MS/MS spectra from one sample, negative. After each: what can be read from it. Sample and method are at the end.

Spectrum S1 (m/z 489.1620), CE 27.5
57.034  57 (C3H5O-)
59.014  999 (C2H3O2-)
71.014  487 (C3H3O2-)
85.030  204 (C4H5O2-)
89.025  712 (C3H5O3-)
101.024  247 (C4H5O3-)
113.025  190 (C5H5O3-)
119.035  210 (C4H7O4-)
135.046  51 (C8H7O2-)
143.035  64 (C6H7O4-)
147.045  64 (C9H7O2-)
161.045  56 (C6H9O5-)
165.055  71 (C9H9O3-)
179.057  161 (C6H11O6-)
Best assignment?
Level 4: C21H29O13-.

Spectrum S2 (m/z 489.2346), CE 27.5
59.014  999 (C2H3O2-)
Identity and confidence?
The ion is C23H37O11-.

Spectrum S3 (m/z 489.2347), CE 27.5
59.014  999 (C2H3O2-)
73.030  41 (C3H5O2-)
101.025  62 (C4H5O3-)
Which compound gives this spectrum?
The ion is C23H37O11-.

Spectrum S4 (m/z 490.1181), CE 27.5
61.988  193
98.025  522 (C4H4NO2-)
108.046  300 (C6H6NO-)
124.041  237 (C6H6NO2-)
126.056  147 (C6H8NO2-)
152.035  347 (C7H6NO3-)
168.030  209 (C7H6NO4-)
170.046  162 (C7H8NO4-)
186.023  141 (C7H8NO3S-)
196.025  999 (C8H6NO5-)
202.018  489 (C7H8NO4S-)
230.013  270 (C8H8NO5S-)
241.087  438 (C15H13O3-)
248.024  369 (C8H10NO6S-)
What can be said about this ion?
Formula only (level 4): ion C23H24NO9S-; adduct uncertain.

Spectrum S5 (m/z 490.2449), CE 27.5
59.014  612 (C2H3O2-)
67.019  138 (C4H3O-)
71.050  77 (C4H7O-)
95.050  253 (C6H7O-)
151.077  393 (C9H11O2-)
161.025  125 (C9H5O3-)
165.092  104 (C10H13O2-)
180.139  97 (C11H18NO-)
207.139  101 (C13H19O2-)
329.176  91 (C20H25O4- (loss of C6H11NO4))
375.182  95 (C21H27O6- (loss of C5H9NO2))
386.197  364 (C22H28NO5- (loss of C4H8O3))
430.224  389 (C24H32NO6- (loss of C2H4O2))
490.245  999 (C26H36NO8- (precursor))
What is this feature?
The ion is C26H36NO8-.

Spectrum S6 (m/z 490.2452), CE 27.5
59.014  104 (C2H3O2-)
82.030  96 (C4H4NO-)
96.046  708 (C5H6NO-)
102.056  123 (C4H8NO2-)
162.056  116 (C9H8NO2-)
164.072  394 (C9H10NO2-)
182.082  999 (C9H12NO3-)
231.140  126 (C15H19O2-)
326.177  74 (C20H24NO3- (loss of C6H12O5))
375.275  318
394.203  281 (C24H28NO4- (loss of C2H8O4))
412.213  768 (C24H30NO5- (loss of C2H6O3))
415.201  72
430.224  133 (C24H32NO6- (loss of C2H4O2))
Best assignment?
The ion is C26H36NO8-.

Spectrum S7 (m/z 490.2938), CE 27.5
78.959  99 (O3P-)
293.249  999 (C19H33O2- (loss of C5H12NO5P))
294.252  75
490.295  115 (C24H45NO7P- (precursor))
What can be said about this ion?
Lipid: LPE 19:2 (C24H46NO7P, [M-H]-).

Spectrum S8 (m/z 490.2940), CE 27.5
78.959  522 (O3P-)
140.012  53 (C2H7NO4P-)
152.996  67 (C3H6O5P-)
171.007  60 (C3H8O6P-)
196.038  109 (C5H11NO5P-)
293.249  999 (C19H33O2- (loss of C5H12NO5P))
294.253  70
490.295  426 (C24H45NO7P- (precursor))
What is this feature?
Level 3: LPE 19:2 | C24H46NO7P | [M-H]-.

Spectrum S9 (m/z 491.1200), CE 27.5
59.014  53 (C2H3O2-)
108.022  430 (C6H4O2-•)
109.030  499 (C6H5O2-)
133.030  52 (C8H5O2-)
134.038  84 (C8H6O2-•)
135.046  60 (C8H7O2-)
152.012  562 (C7H4O4-•)
153.020  444 (C7H5O4-)
160.017  251
161.025  202 (C9H5O3-)
175.040  224 (C10H7O3-)
193.051  48 (C10H9O4-)
315.073  278 (C13H15O9- (loss of C10H8O3))
491.119  999 (C23H23O12- (precursor))
Annotation?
The ion is C23H23O12-.

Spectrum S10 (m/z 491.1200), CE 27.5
108.022  209 (C6H4O2-•)
119.050  130 (C8H7O-)
133.030  353 (C8H5O2-)
135.045  344 (C8H7O2-)
152.012  416 (C7H4O4-•)
161.025  999 (C9H5O3-)
163.040  179 (C9H7O3-)
167.035  396 (C8H7O4-)
179.035  215 (C9H7O4-)
197.045  136 (C9H9O5-)
211.109  212
223.109  162
323.077  949 (C15H15O8- (loss of C8H8O4))
491.120  310 (C23H23O12- (precursor))
Annotation?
The ion is C23H23O12-.

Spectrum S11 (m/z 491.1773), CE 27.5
59.014  905 (C2H3O2-)
69.035  241 (C4H5O-)
71.014  914 (C3H3O2-)
73.030  396 (C3H5O2-)
85.030  522 (C4H5O2-)
89.025  553 (C3H5O3-)
101.024  999 (C4H5O3-)
113.025  676 (C5H5O3-)
119.035  223 (C4H7O4-)
143.035  203 (C6H7O4-)
161.046  557 (C6H9O5-)
167.071  205 (C9H11O3-)
323.099  581 (C12H19O10- (loss of C9H12O3))
491.177  630 (C21H31O13- (precursor))
Annotation?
The ion is C21H31O13-.

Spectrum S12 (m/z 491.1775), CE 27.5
59.014  469 (C2H3O2-)
71.014  230 (C3H3O2-)
115.004  512 (C4H3O4-)
133.014  999 (C4H5O5-)
289.166  43
375.275  95
Best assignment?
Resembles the [M+HCOO]- spectrum of a known compound (C=C(C(=O)OC1CC2(C)C(O)CCC(O)(CO)C2C(O)C1C(=C)C(=O)OC)C(O)CO, m/z 489.1978); the precursor differs by +O -CH2. 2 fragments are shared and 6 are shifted. So [M+HCOO]- of C20H30O11. The link is tentative.

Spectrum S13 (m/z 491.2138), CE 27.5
59.014  324 (C2H3O2-)
71.014  242 (C3H3O2-)
89.025  125 (C3H5O3-)
101.025  107 (C4H5O3-)
113.025  55 (C5H5O3-)
115.004  83 (C4H3O4-)
119.035  41 (C4H7O4-)
195.139  69 (C12H19O2-)
375.203  999 (C18H31O8- (loss of C4H4O4))
376.206  59
What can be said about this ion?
The ion is C22H35O12-.

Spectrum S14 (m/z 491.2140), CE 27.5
59.014  111 (C2H3O2-)
71.014  156 (C3H3O2-)
101.025  56 (C4H5O3-)
115.004  70 (C4H3O4-)
197.155  41 (C12H21O2-)
213.150  167 (C12H21O3-)
375.203  999 (C18H31O8- (loss of C4H4O4))
376.208  47
What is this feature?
The ion is C22H35O12-.

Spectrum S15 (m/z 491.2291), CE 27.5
285.150  221 (C18H21O3-)
311.166  64 (C20H23O3- (loss of C6H12O6))
329.176  999 (C20H25O4- (loss of C6H10O5))
330.180  84
491.229  150 (C26H35O9- (precursor))
Identity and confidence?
C26H35O9-; most likely C26H36O9 as [M-H]-. No structure assigned. Likely class: Prenol lipids.

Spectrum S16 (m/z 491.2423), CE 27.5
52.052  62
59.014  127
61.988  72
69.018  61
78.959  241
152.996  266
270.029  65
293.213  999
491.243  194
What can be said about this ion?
No annotation.

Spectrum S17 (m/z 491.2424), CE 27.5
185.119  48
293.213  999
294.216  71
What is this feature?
No confident match or formula.

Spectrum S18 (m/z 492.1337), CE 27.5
83.050  115 (C5H7O-)
98.025  347 (C4H4NO2-)
108.046  159 (C6H6NO-)
124.041  154 (C6H6NO2-)
126.056  110 (C6H8NO2-)
152.035  208 (C7H6NO3-)
168.030  157 (C7H6NO4-)
170.046  355 (C7H8NO4-)
196.025  999 (C8H6NO5-)
197.097  234 (C14H13O-)
214.036  420 (C8H8NO6-)
225.092  818 (C15H13O2-)
243.103  355 (C15H15O3-)
277.091  151 (C15H17O3S-)
Annotation?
Formula only (level 4): C23H27NO9S, [M-H]-.

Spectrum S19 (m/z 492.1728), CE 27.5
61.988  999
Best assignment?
Formula only (level 4): ion C20H30NO13-; adduct uncertain.

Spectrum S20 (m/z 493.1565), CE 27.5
59.014  222 (C2H3O2-)
71.014  105 (C3H3O2-)
85.029  51 (C4H5O2-)
87.009  999 (C3H3O3-)
88.004  69
89.024  120 (C3H5O3-)
101.025  49 (C4H5O3-)
113.024  43 (C5H5O3-)
119.035  55 (C4H7O4-)
121.030  53 (C7H5O2-)
165.056  144 (C9H9O3-)
179.057  65 (C6H11O6-)
183.066  43 (C9H11O4-)
345.119  77 (C15H21O9- (loss of C5H8O5))
Identity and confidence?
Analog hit: 8-O-acetylharpagide | CC(=O)OC1(C)CC(O)C2(O)C=COC(OC3OC(CO)C(O)C(O)C3O)C12 | [M+HCOO]- | delta +42.0106 | +C2H2O. 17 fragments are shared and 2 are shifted. Ion C20H29O14-, neutral C19H28O12. Most simply an acetyl group added, position undetermined. Treat the relationship as a lead only.

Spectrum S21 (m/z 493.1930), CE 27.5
59.014  461 (C2H3O2-)
71.014  523 (C3H3O2-)
72.993  58 (C2HO3-)
73.030  151 (C3H5O2-)
85.030  202 (C4H5O2-)
89.024  143 (C3H5O3-)
101.025  235 (C4H5O3-)
113.025  236 (C5H5O3-)
115.004  461 (C4H3O4-)
133.014  999 (C4H5O5-)
161.046  108 (C6H9O5-)
291.182  365 (C14H27O6-)
331.190  68
333.192  92 (C16H29O7- (loss of C5H4O6))
Which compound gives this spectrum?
Best ion formula, uncertain: C21H33O13-.
Structure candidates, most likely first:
  CC1C(=O)COC2C1CC(OC1OC(COC3OCC(O)(CO)C3O)C(O)C(O)C1O)C2(C)O as [M-H]- (8%)
  CC1(C)C2CC(OC3OC(COC4OCC(O)(CO)C4O)C(O)C(O)C3O)C(=O)C1C2 as [M+HCOO]- (4%)
  other (88%)

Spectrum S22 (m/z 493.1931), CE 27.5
59.014  374 (C2H3O2-)
61.988  146
71.014  272 (C3H3O2-)
73.030  988 (C3H5O2-)
83.014  245 (C4H3O2-)
85.030  81 (C4H5O2-)
89.025  111 (C3H5O3-)
99.009  88 (C4H3O3-)
101.025  999 (C4H5O3-)
113.024  72 (C5H5O3-)
127.004  112 (C5H3O4-)
145.014  860 (C5H5O5-)
347.171  262
493.189  151 (C21H33O13- (precursor))
Which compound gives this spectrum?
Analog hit: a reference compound | CC1(C)C2CC(OC3OC(COC4OCC(O)(CO)C4O)C(O)C(O)C3O)C1(C)CC2O | [M+HCOO]- | delta -16.0313 | -CH4. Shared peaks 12, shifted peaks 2. So [M+HCOO]- of C20H32O11. The formula is firmer than the structure. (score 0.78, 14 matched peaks).

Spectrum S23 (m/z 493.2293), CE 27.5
59.014  71 (C2H3O2-)
71.014  142 (C3H3O2-)
101.024  43 (C4H5O3-)
115.004  65 (C4H3O4-)
161.025  41 (C9H5O3-)
215.165  215 (C12H23O3-)
377.218  999 (C18H33O8- (loss of C4H4O4))
378.221  74
Best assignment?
C22H37O12-; most likely C22H38O12 as [M-H]-. No structure assigned.

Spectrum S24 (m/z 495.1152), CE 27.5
57.035  129 (C3H5O-)
59.014  142 (C2H3O2-)
71.014  75 (C3H3O2-)
85.030  999 (C4H5O2-)
89.025  55 (C3H5O3-)
111.009  54 (C5H3O3-)
129.020  96 (C5H5O4-)
147.030  157 (C5H7O5-)
191.020  302 (C6H7O7-)
Which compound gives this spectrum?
Best ion formula, uncertain: C22H23O13-.

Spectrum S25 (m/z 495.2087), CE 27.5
59.014  154 (C2H3O2-)
71.014  139 (C3H3O2-)
73.030  30 (C3H5O2-)
83.014  21 (C4H3O2-)
85.030  69 (C4H5O2-)
89.025  46 (C3H5O3-)
101.025  73 (C4H5O3-)
113.024  39 (C5H5O3-)
125.097  46 (C8H13O-)
171.103  206 (C9H15O3-)
315.145  31 (C15H23O7- (loss of C6H12O6))
333.156  366 (C15H25O8- (loss of C6H10O5))
334.160  28
495.209  999 (C21H35O13- (precursor))
What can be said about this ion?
The ion is C21H35O13-.

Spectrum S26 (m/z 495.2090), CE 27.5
59.014  205 (C2H3O2-)
61.988  31
71.014  149 (C3H3O2-)
73.029  39 (C3H5O2-)
85.030  58 (C4H5O2-)
87.009  27 (C3H3O3-)
89.024  79 (C3H5O3-)
101.025  109 (C4H5O3-)
113.025  43 (C5H5O3-)
125.097  25 (C8H13O-)
171.103  118 (C9H15O3-)
221.067  56 (C8H13O7-)
333.155  101 (C15H25O8- (loss of C6H10O5))
495.209  999 (C21H35O13- (precursor))
What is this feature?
The ion is C21H35O13-.

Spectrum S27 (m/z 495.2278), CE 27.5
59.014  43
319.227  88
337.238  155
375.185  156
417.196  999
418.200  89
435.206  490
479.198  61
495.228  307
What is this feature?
Unassigned.

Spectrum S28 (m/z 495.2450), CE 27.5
59.014  999 (C2H3O2-)
87.045  543 (C4H7O2-)
103.040  119 (C4H7O3-)
161.025  58 (C9H5O3-)
What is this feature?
The ion is C22H39O12-. Likely class: Fatty Acyls.

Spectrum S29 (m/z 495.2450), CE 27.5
59.014  999 (C2H3O2-)
71.014  603 (C3H3O2-)
73.030  122 (C3H5O2-)
85.030  214 (C4H5O2-)
89.024  466 (C3H5O3-)
101.024  467 (C4H5O3-)
108.022  206 (C6H4O2-•)
113.025  217 (C5H5O3-)
119.035  234 (C4H7O4-)
152.012  266 (C7H4O4-•)
153.020  109 (C7H5O4-)
253.047  103
333.190  101
495.247  896 (C22H39O12- (precursor))
Identity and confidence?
The ion is C22H39O12-.

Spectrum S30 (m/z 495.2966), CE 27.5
59.014  121 (C2H3O2-)
83.050  124 (C5H7O-)
111.082  88 (C7H11O-)
125.097  146 (C8H13O-)
171.103  616 (C9H15O3-)
205.159  91 (C14H21O-)
211.134  86 (C12H19O3-)
233.155  391 (C15H21O2-)
249.150  355 (C15H21O3-)
385.239  181 (C24H33O4- (loss of C3H10O4))
403.249  690 (C24H35O5- (loss of C3H8O3))
421.260  993 (C24H37O6- (loss of C3H6O2))
477.286  275 (C27H41O7- (loss of H2O))
495.297  999 (C27H43O8- (precursor))
What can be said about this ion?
The ion is C27H43O8-.

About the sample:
Species named by the depositors: Leonurus japonicus
Mass spectrometer: Q Exactive
Dataset: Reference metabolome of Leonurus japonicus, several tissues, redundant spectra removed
